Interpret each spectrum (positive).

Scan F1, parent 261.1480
261.1478; I=1000 precursor
243.1370; I=66 C16H19O2+ (H2O lost)
173.0955; I=63 C12H13O+ (C4H8O2 lost)
217.0855; I=62 C13H13O3+ (C3H8 lost)
243.0646; I=61
151.0751; I=54 C9H11O2+
179.0699; I=52 C10H11O3+ (C6H10 lost)
233.0804; I=45
177.0907; I=36 C11H13O2+ (C5H8O lost)
81.0697; I=36 C6H9+
Annotation: The ion is C16H21O3+. RT = 3.9 min

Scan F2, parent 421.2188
421.2188; I=1000 precursor
403.2088; I=379 C21H32NaO6+ (H2O lost)
404.2119; I=61
385.1991; I=35
402.1948; I=18
271.0590; I=16
319.1866; I=16 C17H28NaO4+
289.0705; I=16
261.1825; I=12
Annotation: Likely formula C21H34O7 ([M+Na]+, ion C21H34NaO7+). RT = 3.9 min

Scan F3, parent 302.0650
302.0650; I=1000 precursor
284.0546; I=880 C15H10NO5+ (H2O lost)
261.1092; I=112
231.0646; I=109 C13H11O4+ (C2HNO2 lost)
285.0576; I=89
256.0601; I=60 C14H10NO4+ (CH2O2 lost)
279.1183; I=53
228.0651; I=44 C13H10NO3+ (C2H2O3 lost)
256.1025; I=37
257.0432; I=33
Annotation: Likely formula C15H11NO6 ([M+H]+, ion C15H12NO6+). RT = 4.0 min

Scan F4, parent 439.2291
319.1871; I=1000 C17H28NaO4+
439.2296; I=951 precursor
403.2080; I=848
421.2188; I=420 C21H34NaO7+ (H2O lost)
420.2055; I=135
125.0207; I=129 C4H6NaO3+
404.2114; I=116
320.1901; I=115
335.1496; I=88
315.0644; I=63
Annotation: Likely formula C21H36O8 ([M+Na]+, ion C21H36NaO8+). RT = 3.7 min.
Possible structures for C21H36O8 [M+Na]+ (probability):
CC1CC2(CO2)C(O)C(C)C(O)C(C)C(=O)OC(C(C)O)C(C)C(O)C(C)C1=O: 0.12
CCC1OC(=O)C(C)C(O)C(C)C(=O)C(C)(O)CC(C)C(=O)C(C)C(O)C1(C)O (in silico): 0.04
none of these: 0.84

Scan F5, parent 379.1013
269.0802; I=1000 C16H13O4+
343.0801; I=881 C18H15O7+ (2 H2O lost)
297.0749; I=748 C17H13O5+ (CH6O4 lost)
255.0645; I=720 C15H11O4+
273.0751; I=596 C15H13O5+
361.0908; I=403 C18H17O8+ (H2O lost)
229.0853; I=366 C14H13O3+
281.0801; I=352 C17H13O4+ (CH6O5 lost)
315.0856; I=308 C17H15O6+ (CH2O2 + H2O lost)
227.0697; I=247 C14H11O3+
Annotation: Likely formula C18H18O9 ([M+H]+, ion C18H19O9+). RT = 3.9 min.
Possible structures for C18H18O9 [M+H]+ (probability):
Alternatain C, COc1cc(O)c2c(c1)C1=CC3OC(O)(C(=O)O)CC3(O)CC1(C)OC2=O: 0.38
none of these: 0.62

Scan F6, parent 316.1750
135.0802; I=1000 C9H11O+
165.0756; I=533 C6H13O5+
69.0335; I=523 C4H5O+
102.0912; I=507
129.0544; I=493 C6H9O3+
121.0647; I=306 C8H9O+
247.0744; I=287
216.1226; I=246 C10H18NO4+
147.0651; I=246 C6H11O4+
289.0852; I=236
Annotation: The ion is C15H26NO6+. RT = 3.4 min

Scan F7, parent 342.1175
85.0282; I=1000 C4H5O2+
120.0442; I=719 C7H6NO+
228.0650; I=645 C13H10NO3+
138.0547; I=638 C7H8NO2+
210.0546; I=548 C13H8NO2+
145.0493; I=467 C6H9O4+
109.0282; I=414 C6H5O2+
127.0387; I=312 C6H7O3+
187.0598; I=277 C8H11O5+
69.0334; I=264 C4H5O+
Annotation: The ion is C15H20NO8+. Class: Benzene and substituted derivatives. RT = 3.4 min

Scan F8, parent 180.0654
120.0441; I=1000 C7H6NO+ (C2H4O2 lost)
149.0594; I=281
133.0645; I=163
138.0547; I=150 C7H8NO2+ (C2H2O lost)
162.0538; I=96 C9H8NO2+ (H2O lost)
56.9650; I=88
161.0593; I=67
121.0645; I=63 C8H9O+ (CHNO2 lost)
105.0697; I=54 C8H9+ (CHNO3 lost)
95.0490; I=53 C6H7O+ (C3H3NO2 lost)
Annotation: Likely formula C9H9NO3 ([M+H]+, ion C9H10NO3+). RT = 3.3 min.
Possible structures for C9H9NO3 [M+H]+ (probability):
N-Acetylanthranilic acid, CC(=O)Nc1ccccc1C(=O)O: 0.52
1-(3-hydroxy-3H-2,1-benzoxazol-1-yl)ethanone, CC(=O)N1OC(O)c2ccccc21: 0.07
none of these: 0.41

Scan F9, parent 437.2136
437.2122; I=1000 precursor
419.2025; I=584 C21H32NaO7+ (H2O lost)
420.2063; I=80
315.0641; I=72
316.0712; I=69
287.0695; I=52
103.0612; I=45
401.1918; I=41
263.1610; I=34 C14H24NaO3+
319.1866; I=30 C17H28NaO4+
Annotation: Likely formula C21H34O8 ([M+Na]+, ion C21H34NaO8+). RT = 3.8 min

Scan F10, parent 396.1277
297.0749; I=1000 C17H13O5+ (CH9NO4 lost)
343.0801; I=696 C18H15O7+ (2 H2O + NH3 lost)
315.0854; I=652 C17H15O6+ (CH7NO3 lost)
361.0905; I=386 C18H17O8+ (H2O + NH3 lost)
333.0960; I=385 C17H17O7+ (CH5NO2 lost)
289.0699; I=242 C15H13O6+
377.2301; I=229
272.0668; I=212 C15H12O5+•
269.0797; I=176 C16H13O4+
379.2474; I=154
Annotation: Likely formula C18H18O9 ([M+NH4]+, ion C18H22NO9+). RT = 3.9 min

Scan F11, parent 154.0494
112.0390; I=1000 C5H6NO2+ (C2H2O lost)
154.0494; I=382 precursor
126.0910; I=296
84.0806; I=293
111.0802; I=200
135.0801; I=188
137.0230; I=139 C7H5O3+ (NH3 lost)
125.0958; I=118
115.0387; I=88 C5H7O3+ (C2HN lost)
93.0697; I=85
Annotation: The ion is C7H8NO3+. RT = 3.9 min

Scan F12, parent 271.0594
271.0593; I=1000 precursor
215.0696; I=357 C13H11O3+ (C2O2 lost)
243.0645; I=336 C14H11O4+ (CO lost)
212.0462; I=139 C13H8O3+•
227.0696; I=138 C14H11O3+ (CO2 lost)
245.0801; I=83
197.0592; I=68 C13H9O2+ (C2H2O3 lost)
200.0461; I=52 C12H8O3+•
225.0540; I=48 C14H9O3+ (CH2O2 lost)
238.1067; I=40
Annotation: The ion is C15H11O5+. RT = 4.1 min

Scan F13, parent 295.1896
129.0543; I=1000 C6H9O3+
147.1165; I=666 C11H15+
85.0646; I=310 C5H9O+
165.1270; I=201 C11H17O+
105.0697; I=173 C8H9+
111.0438; I=152 C6H7O2+
259.0960; I=67
241.0854; I=64
193.1220; I=54 C12H17O2+
295.1901; I=54 precursor
Annotation: Likely formula C17H26O4 ([M+H]+, ion C17H27O4+). RT = 3.8 min

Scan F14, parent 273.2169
86.0962; I=1000 C5H12N+
160.1329; I=589 C8H18NO2+
273.2167; I=81 precursor
199.1801; I=73 C11H23N2O+ (C3H6O2 lost)
190.0495; I=67
227.0860; I=52
184.0786; I=47
232.0940; I=46
Annotation: Likely formula C14H28N2O3 ([M+H]+, ion C14H29N2O3+). RT = 3.8 min

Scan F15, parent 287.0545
272.0309; I=1000 C14H8O6+•
287.0534; I=644 precursor
113.0594; I=402
138.0184; I=145
273.0347; I=96
86.0962; I=85
245.0801; I=71
165.0543; I=63
128.1067; I=60
271.0233; I=57
Annotation: The ion is C15H11O6+. RT = 3.8 min

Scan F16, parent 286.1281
113.0594; I=1000 C6H9O2+
268.1172; I=905 C13H18NO5+ (H2O lost)
152.1066; I=902 C9H14NO+
134.0961; I=601 C9H12N+
138.0546; I=413 C7H8NO2+
180.1017; I=349 C10H14NO2+
198.1122; I=309 C10H16NO3+ (C3H4O3 lost)
209.1164; I=292 C12H17O3+ (CH3NO3 lost)
267.1377; I=273
162.0907; I=272 C10H12NO+
Annotation: Likely formula C13H19NO6 ([M+H]+, ion C13H20NO6+). RT = 3.9 min

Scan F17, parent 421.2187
421.2187; I=1000 precursor
403.2081; I=148 C21H32NaO6+ (H2O lost)
331.1871; I=28 C18H28NaO4+ (C3H6O3 lost)
375.2134; I=27 C20H32NaO5+ (CH2O2 lost)
404.2113; I=23
385.1980; I=17
197.0417; I=14 C7H10NaO5+
261.1823; I=13 C15H26NaO2+
247.1664; I=13 C14H24NaO2+
305.1706; I=8
Annotation: Likely formula C21H34O7 ([M+Na]+, ion C21H34NaO7+). RT = 3.5 min

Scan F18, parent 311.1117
279.0856; I=1000 C14H15O6+ (CH4O lost)
205.0855; I=820 C12H13O3+
261.0751; I=573 C14H13O5+ (CH6O2 lost)
233.0803; I=218 C13H13O4+ (C2H6O3 lost)
219.0646; I=210 C12H11O4+ (C3H8O3 lost)
261.0390; I=198
293.2104; I=173
217.0854; I=159 C13H13O3+ (C2H6O4 lost)
177.0904; I=116 C11H13O2+
280.0892; I=112
Annotation: Likely formula C15H18O7 ([M+H]+, ion C15H19O7+). RT = 3.6 min

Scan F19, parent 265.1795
139.0751; I=1000 C8H11O2+
109.1010; I=840 C8H13+
81.0697; I=727 C6H9+
95.0853; I=456 C7H11+
121.1009; I=442
93.0697; I=437 C7H9+
187.1478; I=430 C14H19+ (C2H6O3 lost)
99.0802; I=417
247.1686; I=416 C16H23O2+ (H2O lost)
107.0853; I=410 C8H11+
Annotation: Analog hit: 7-methylidene-10-oxo-4-propan-2-ylundec-5-enoic acid | C=C(C=CC(CCC(=O)O)C(C)C)CCC(C)=O | [M+H]+ | delta +12.0000 | +C. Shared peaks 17, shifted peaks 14. Likely C16H24O3, observed as [M+H]+. The link is tentative. RT = 4.0 min

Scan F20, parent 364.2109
319.1531; I=1000 C18H23O5+ (C2H7N lost)
301.1427; I=191 C18H21O4+ (C2H9NO lost)
153.0179; I=116 C7H5O4+
320.1565; I=109
155.0335; I=86 C7H7O4+
95.0489; I=76 C6H7O+
207.0649; I=75 C11H11O4+
107.0853; I=67 C8H11+
179.1063; I=59 C11H15O2+
223.0952; I=50 C12H15O4+
Annotation: The ion is C20H30NO5+. RT = 3.7 min

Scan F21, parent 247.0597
219.0647; I=1000 C12H11O4+ (CO lost)
175.0750; I=951 C11H11O2+ (C2O3 lost)
191.0699; I=749 C11H11O3+ (C2O2 lost)
247.0593; I=716 precursor
203.0698; I=533 C12H11O3+ (CO2 lost)
163.0748; I=131 C10H11O2+ (C3O3 lost)
229.0491; I=83 C13H9O4+ (H2O lost)
205.1310; I=81
146.1172; I=70
151.0386; I=70 C8H7O3+ (C5H4O2 lost)
Annotation: The ion is C13H11O5+. RT = 3.7 min

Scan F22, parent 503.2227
295.1643; I=1000 C15H23N2O4+
267.1696; I=888 C14H23N2O3+
168.1015; I=346 C9H14NO2+
485.2114; I=177 C22H33N2O10+ (H2O lost)
323.1591; I=169 C16H23N2O5+
84.0806; I=151 C5H10N+
457.2166; I=118 C21H33N2O9+ (CH2O2 lost)
439.2062; I=117 C21H31N2O8+ (CH2O2 + H2O lost)
313.1749; I=112 C15H25N2O5+
341.1696; I=111 C16H25N2O6+
Annotation: Best formula C22H34N2O11 as [M+H]+; not identified further. RT = 3.8 min

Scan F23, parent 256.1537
221.1166; I=1000 C13H17O3+ (H2O + NH3 lost)
239.1271; I=721 C13H19O4+ (NH3 lost)
203.1061; I=594 C13H15O2+ (2 H2O + NH3 lost)
175.1113; I=502 C12H15O+ (CH7NO3 lost)
193.1219; I=426 C12H17O2+ (CH5NO2 lost)
161.0956; I=328 C11H13O+ (C2H9NO3 lost)
99.0438; I=215 C5H7O2+
177.1269; I=165 C12H17O+ (CH5NO3 lost)
133.1009; I=153 C10H13+
229.0851; I=149
Annotation: Likely formula C13H18O4 ([M+NH4]+, ion C13H22NO4+). RT = 4.0 min.
Possible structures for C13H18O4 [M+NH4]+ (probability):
CC12CCC(O)(CC=CC3CC(=O)OC3C1)O2: 0.06
CC12CCC(=O)C(CCC(=O)O)C1CCC2=O: 0.05
none of these: 0.89

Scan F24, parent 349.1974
349.1976; I=1000 precursor
331.1871; I=455 C18H28NaO4+ (H2O lost)
303.0641; I=55
332.1905; I=54
95.0853; I=27 C7H11+
113.0958; I=18
271.0597; I=14
Annotation: Likely formula C18H30O5 ([M+Na]+, ion C18H30NaO5+). RT = 4.2 min.
Possible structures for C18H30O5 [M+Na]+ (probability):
2,3-dinor-15-F2t-IsoP, CCCCCC(O)C=CC1C(O)CC(O)C1CC=CCC(=O)O: 0.07
16-D1c-PhytoP, CCC(O)C=CC1C(=O)CC(O)C1CCCCCCCC(=O)O: 0.03
none of these: 0.90

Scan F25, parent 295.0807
231.0647; I=1000 C13H11O4+ (CH2O2 + H2O lost)
203.0699; I=884 C12H11O3+ (C2H4O4 lost)
277.0701; I=607 C14H13O6+ (H2O lost)
295.0811; I=558 precursor
221.0802; I=541 C12H13O4+ (C2H2O3 lost)
205.0854; I=392 C12H13O3+ (C2H2O4 lost)
249.0750; I=345 C13H13O5+ (CH2O2 lost)
123.1166; I=266
259.0598; I=237 C14H11O5+ (2 H2O lost)
81.0697; I=168 C6H9+
Annotation: The ion is C14H15O7+. RT = 3.4 min

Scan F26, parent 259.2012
160.1328; I=1000 C8H18NO2+ (C5H9NO lost)
72.0807; I=935 C4H10N+
86.0962; I=709 C5H12N+
216.1015; I=272
231.0647; I=190
170.0960; I=174
259.2013; I=164 precursor
185.1645; I=127 C10H21N2O+ (C3H6O2 lost)
146.1173; I=124 C7H16NO2+
243.0648; I=103
Annotation: Likely formula C13H26N2O3 ([M+H]+, ion C13H27N2O3+). Class: Carboxylic acids and derivatives. RT = 3.5 min.
Possible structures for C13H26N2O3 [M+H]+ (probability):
CCOC(=O)C(NC(=O)C(N)C(C)C)C(C)CC (in silico): 0.13
none of these: 0.87

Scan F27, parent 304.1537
113.0595; I=1000 C6H9O2+
138.0183; I=865 C6H4NO3+
286.1430; I=490 C17H20NO3+ (H2O lost)
232.0681; I=182
304.1563; I=113 precursor
231.0651; I=61 C13H11O4+ (C4H11N lost)
133.1009; I=54 C10H13+
258.0655; I=45
230.1534; I=42 C15H20NO+ (C2H2O3 lost)
107.0853; I=40
Annotation: Likely formula C17H21NO4 ([M+H]+, ion C17H22NO4+). RT = 3.8 min.
Possible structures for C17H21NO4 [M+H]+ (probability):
Solanapyrone F, CC1C=CC2CC(O)CCC2C1c1cc(N)c(C=O)c(=O)o1: 0.11
none of these: 0.89

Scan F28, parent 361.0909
255.0646; I=1000 C15H11O4+
269.0802; I=881 C16H13O4+ (C2H4O4 lost)
297.0749; I=808 C17H13O5+ (CH2O2 + H2O lost)
273.0751; I=706 C15H13O5+ (C3H4O3 lost)
343.0801; I=631 C18H15O7+ (H2O lost)
361.0902; I=514 precursor
227.0697; I=505 C14H11O3+
315.0854; I=473 C17H15O6+ (CH2O2 lost)
231.0646; I=396 C13H11O4+
229.0853; I=352 C14H13O3+
Annotation: The ion is C18H17O8+. RT = 3.9 min

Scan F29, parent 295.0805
295.0806; I=1000 precursor
129.0544; I=393 C6H9O3+
147.1165; I=198
258.0837; I=197
220.0725; I=102 C12H12O4+•
249.0753; I=90 C13H13O5+ (CH2O2 lost)
276.0941; I=67
231.0652; I=54 C13H11O4+ (CH2O2 + H2O lost)
111.0438; I=53 C6H7O2+
230.0888; I=52
Annotation: Likely formula C14H14O7 ([M+H]+, ion C14H15O7+). RT = 4.1 min

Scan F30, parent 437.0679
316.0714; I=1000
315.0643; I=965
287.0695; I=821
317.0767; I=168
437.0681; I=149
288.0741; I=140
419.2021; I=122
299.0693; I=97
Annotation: No annotation. RT = 3.7 min

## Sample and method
Species: Alternaria
Mass spectrometer: Q Exactive
Sample metadata: method: C18 reverse phase, positive ESI, Q Exactive; extract: ethyl acetate; time: 3 weeks; material: fungal culture extract
Title: Chemical and Genetic Fungal Diversity
Keywords: LCMS, ALTERNARIA
Accession: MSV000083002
